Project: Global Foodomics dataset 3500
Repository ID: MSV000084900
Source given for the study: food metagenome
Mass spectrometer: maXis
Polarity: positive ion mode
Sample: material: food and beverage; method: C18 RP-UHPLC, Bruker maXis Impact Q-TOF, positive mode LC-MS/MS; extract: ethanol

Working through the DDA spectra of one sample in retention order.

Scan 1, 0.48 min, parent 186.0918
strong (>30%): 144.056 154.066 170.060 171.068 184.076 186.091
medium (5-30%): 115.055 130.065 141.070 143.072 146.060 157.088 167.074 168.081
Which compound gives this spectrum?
Formula C12H11NO ([M+H]+), rings plus double bonds: 8. No structure assigned.

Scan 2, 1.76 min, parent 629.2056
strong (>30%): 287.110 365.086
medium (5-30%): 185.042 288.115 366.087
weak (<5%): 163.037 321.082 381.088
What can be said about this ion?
C26H38NaO16+; most likely C26H38O16 as [M+Na]+. No structure assigned.

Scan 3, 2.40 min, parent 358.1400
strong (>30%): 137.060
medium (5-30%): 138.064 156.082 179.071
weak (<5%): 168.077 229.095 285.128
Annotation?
Best formula C18H19N3O5 as [M+H]+; not identified further.

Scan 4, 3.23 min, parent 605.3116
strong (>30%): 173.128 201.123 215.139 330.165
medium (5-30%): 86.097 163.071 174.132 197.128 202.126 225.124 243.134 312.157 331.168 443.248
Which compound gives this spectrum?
C25H45N6O11+; most likely C25H44N6O11 as [M+H]+. No structure assigned. Likely class: Polypeptides.

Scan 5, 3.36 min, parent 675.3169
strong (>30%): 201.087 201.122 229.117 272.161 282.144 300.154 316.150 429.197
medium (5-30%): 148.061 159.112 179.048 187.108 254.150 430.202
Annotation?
C28H47N6O13+; most likely C28H46N6O13 as [M+H]+. No structure assigned. Likely class: Carboxylic acids and derivatives.
Candidates for C28H46N6O13 [M+H]+, with the chance of each: CC(=O)NC(C)C(=O)NC(CO)C(=O)NC(C(=O)NC(CCC(=O)O)C(=O)NC(C(=O)NC(CCC(=O)O)C(=O)O)C(C)C)C(C)C (in silico): 15%; something else: 85%
